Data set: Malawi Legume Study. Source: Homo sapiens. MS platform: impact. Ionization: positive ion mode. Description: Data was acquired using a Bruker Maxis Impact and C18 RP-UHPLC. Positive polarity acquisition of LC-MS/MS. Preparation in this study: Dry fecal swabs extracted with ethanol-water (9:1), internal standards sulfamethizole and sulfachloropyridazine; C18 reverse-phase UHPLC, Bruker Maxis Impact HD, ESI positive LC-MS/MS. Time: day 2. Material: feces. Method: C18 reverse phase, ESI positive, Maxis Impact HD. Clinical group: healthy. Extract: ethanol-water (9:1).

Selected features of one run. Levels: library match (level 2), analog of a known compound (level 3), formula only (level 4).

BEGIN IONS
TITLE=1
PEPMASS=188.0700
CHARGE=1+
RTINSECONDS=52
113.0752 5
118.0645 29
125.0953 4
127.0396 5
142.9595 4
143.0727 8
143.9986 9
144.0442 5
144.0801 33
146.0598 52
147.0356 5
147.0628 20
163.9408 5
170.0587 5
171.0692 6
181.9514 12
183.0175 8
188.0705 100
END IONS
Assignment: The ion is C11H10NO2+. Estimated probability 0.99.
Peak formulas, by exact mass: m/z 118.0645 C8H8N+ (C3H2O2 lost); m/z 143.0727 C10H9N+•; m/z 144.0442 C9H6NO+ (C2H4O lost); m/z 144.0801 C10H10N+ (CO2 lost); m/z 146.0598 C9H8NO+ (C2H2O lost); m/z 188.0705 C11H10NO2+ precursor

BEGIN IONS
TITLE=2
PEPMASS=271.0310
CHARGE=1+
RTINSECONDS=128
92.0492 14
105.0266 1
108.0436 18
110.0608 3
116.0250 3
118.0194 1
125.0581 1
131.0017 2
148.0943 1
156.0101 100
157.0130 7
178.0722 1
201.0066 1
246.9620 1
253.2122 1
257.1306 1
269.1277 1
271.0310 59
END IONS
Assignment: sulfamethizole, C9H10N4O2S2, [M+H]+, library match (level 2). SMILES Cc1nnc(NS(=O)(=O)c2ccc(N)cc2)s1. Class: Benzenoids > Benzene and substituted derivatives.
Peak formulas, by exact mass: m/z 92.0492 C6H6N+ from *c1ccc(N)cc1; m/z 108.0436 C6H6NO+; m/z 110.0608 C6H8NO+; m/z 271.0310 C9H11N4O2S2+ precursor

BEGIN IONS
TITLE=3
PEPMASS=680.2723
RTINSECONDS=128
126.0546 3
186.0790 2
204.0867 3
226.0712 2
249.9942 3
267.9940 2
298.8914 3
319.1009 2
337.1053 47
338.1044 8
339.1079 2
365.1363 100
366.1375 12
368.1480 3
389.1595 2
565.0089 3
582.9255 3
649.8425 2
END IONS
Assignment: Unassigned.

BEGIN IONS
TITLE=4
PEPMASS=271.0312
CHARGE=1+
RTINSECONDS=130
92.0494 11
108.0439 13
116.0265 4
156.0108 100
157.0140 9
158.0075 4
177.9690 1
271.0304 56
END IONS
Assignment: C9H10N4O2S2, seen as [M+H]+. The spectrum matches sulfamethizole, Cc1nnc(NS(=O)(=O)c2ccc(N)cc2)s1 (MSI level 2). Compound class: Benzenoids > Benzene and substituted derivatives.
Peak formulas, by exact mass: m/z 92.0494 C6H6N+ from *c1ccc(N)cc1; m/z 108.0439 C6H6NO+; m/z 116.0265 C3H6N3S+; m/z 156.0108 C6H6NO2S+ from *S(=O)(=O)c1ccc(N)cc1; m/z 271.0304 C9H11N4O2S2+ precursor

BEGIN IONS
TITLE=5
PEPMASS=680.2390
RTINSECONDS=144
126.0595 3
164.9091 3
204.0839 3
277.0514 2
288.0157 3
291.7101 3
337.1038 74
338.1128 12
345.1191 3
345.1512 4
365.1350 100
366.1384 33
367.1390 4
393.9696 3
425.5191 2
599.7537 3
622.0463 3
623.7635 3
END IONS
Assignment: Not annotated.

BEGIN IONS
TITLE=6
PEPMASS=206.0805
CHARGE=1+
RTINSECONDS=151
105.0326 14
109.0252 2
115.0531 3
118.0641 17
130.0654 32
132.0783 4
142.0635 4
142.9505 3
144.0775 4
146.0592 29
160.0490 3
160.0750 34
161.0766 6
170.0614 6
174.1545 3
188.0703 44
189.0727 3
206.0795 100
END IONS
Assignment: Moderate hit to Indolelactic acid, O=C(O)C(O)Cc1c[nH]c2ccccc12; C11H11NO3 as [M+H]+. The formula is firmer than the structure. Class: Organoheterocyclic compounds > Indoles and derivatives.
Peak formulas, by exact mass: m/z 115.0531 C9H7+ (C2H5NO3 lost); m/z 118.0641 C8H8N+ (C3H4O3 lost); m/z 130.0654 C9H8N+ (C2H4O3 lost); m/z 146.0592 C9H8NO+ (C2H4O2 lost); m/z 160.0750 C10H10NO+ (CH2O2 lost); m/z 188.0703 C11H10NO2+ (H2O lost); m/z 206.0795 C11H12NO3+ precursor

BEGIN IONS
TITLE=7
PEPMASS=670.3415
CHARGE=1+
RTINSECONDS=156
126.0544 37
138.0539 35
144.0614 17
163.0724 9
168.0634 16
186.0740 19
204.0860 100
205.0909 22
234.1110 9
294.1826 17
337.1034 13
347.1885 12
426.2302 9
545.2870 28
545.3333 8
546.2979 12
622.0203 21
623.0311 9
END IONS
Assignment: C36H42F2N9O2+ fits the precursor and fragments; [M+H]+ of C36H41F2N9O2. Structure not assigned.
Peak formulas, by exact mass: m/z 126.0544 C6H8NO2+; m/z 138.0539 C7H8NO2+; m/z 144.0614 C7H8F2N+; m/z 163.0724 C6H7N6+; m/z 545.3333 C30H41N8O2+

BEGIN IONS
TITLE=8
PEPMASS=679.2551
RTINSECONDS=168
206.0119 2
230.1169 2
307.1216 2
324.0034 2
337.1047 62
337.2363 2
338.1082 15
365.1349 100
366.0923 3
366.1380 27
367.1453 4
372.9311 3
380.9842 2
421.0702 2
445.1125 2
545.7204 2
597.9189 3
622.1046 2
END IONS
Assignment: Unassigned.

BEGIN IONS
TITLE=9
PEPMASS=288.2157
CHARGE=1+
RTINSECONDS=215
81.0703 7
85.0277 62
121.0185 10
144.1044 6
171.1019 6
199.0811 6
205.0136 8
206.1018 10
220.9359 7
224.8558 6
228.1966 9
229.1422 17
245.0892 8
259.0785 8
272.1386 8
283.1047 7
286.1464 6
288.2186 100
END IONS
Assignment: The ion is C15H30NO4+. Class: Fatty Acyls. Estimated probability 0.92.
Peak formulas, by exact mass: m/z 81.0703 C6H9+; m/z 85.0277 C4H5O2+; m/z 171.1019 C9H15O3+; m/z 228.1966 C13H26NO2+ (C2H4O2 lost); m/z 229.1422 C12H21O4+ (C3H9N lost); m/z 288.2186 C15H30NO4+ precursor

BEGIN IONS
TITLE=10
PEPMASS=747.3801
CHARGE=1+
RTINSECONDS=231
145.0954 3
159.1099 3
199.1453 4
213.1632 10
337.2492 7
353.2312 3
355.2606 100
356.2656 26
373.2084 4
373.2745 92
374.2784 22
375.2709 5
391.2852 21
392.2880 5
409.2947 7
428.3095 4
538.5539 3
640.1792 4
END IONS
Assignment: Likely formula C36H58O16 ([M+H]+, ion C36H59O16+). Class: Steroids and steroid derivatives. Estimated probability 0.96.
Peak formulas, by exact mass: m/z 213.1632 C16H21+; m/z 355.2606 C24H35O2+; m/z 373.2745 C24H37O3+; m/z 391.2852 C24H39O4+; m/z 409.2947 C24H41O5+
Ranked candidates for C36H58O16 [M+H]+: CC(CCC(=O)O)C1CCC2C3C(O)CC4CC(OC5OC(C(=O)O)C(OC6OC(CO)C(O)C(O)C6O)C(O)C5O)CCC4(C)C3CC(O)C12C (in silico) (9%); CC(CCC(=O)O)C1CCC2C3C(O)CC4CC(OC5OC(C(=O)O)C(O)C(OC6OC(CO)C(O)C(O)C6O)C5O)CCC4(C)C3CC(O)C12C (in silico) (7%); something else (84%)

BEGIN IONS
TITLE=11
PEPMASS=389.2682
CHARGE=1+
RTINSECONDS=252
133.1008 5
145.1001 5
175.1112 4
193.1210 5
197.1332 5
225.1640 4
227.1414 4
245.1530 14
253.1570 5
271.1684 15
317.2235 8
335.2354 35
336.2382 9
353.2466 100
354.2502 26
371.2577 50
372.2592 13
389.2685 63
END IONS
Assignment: The ion is C24H37O4+. Class: Steroids and steroid derivatives. Estimated probability 1.00.
Peak formulas, by exact mass: m/z 133.1008 C10H13+; m/z 145.1001 C11H13+; m/z 175.1112 C12H15O+; m/z 193.1210 C12H17O2+; m/z 197.1332 C15H17+; m/z 225.1640 C17H21+; m/z 227.1414 C16H19O+; m/z 245.1530 C16H21O2+; m/z 271.1684 C18H23O2+; m/z 335.2354 C24H31O+ (3 H2O lost); m/z 353.2466 C24H33O2+ (2 H2O lost); m/z 371.2577 C24H35O3+ (H2O lost); m/z 389.2685 C24H37O4+ precursor

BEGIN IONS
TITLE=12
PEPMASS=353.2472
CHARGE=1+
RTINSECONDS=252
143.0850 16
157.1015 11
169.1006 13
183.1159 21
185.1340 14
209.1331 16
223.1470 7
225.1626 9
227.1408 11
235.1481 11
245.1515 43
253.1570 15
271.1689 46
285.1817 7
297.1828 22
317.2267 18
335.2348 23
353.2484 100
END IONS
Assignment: The ion is C24H33O2+. Class: Steroids and steroid derivatives. Estimated probability 1.00.
Peak formulas, by exact mass: m/z 143.0850 C11H11+; m/z 157.1015 C12H13+; m/z 169.1006 C13H13+; m/z 183.1159 C14H15+; m/z 209.1331 C16H17+; m/z 223.1470 C17H19+; m/z 225.1626 C17H21+; m/z 235.1481 C18H19+; m/z 253.1570 C18H21O+; m/z 271.1689 C18H23O2+ (C6H10 lost); m/z 297.1828 C20H25O2+ (C4H8 lost); m/z 317.2267 C24H29+ (2 H2O lost); m/z 335.2348 C24H31O+ (H2O lost); m/z 353.2484 C24H33O2+ precursor
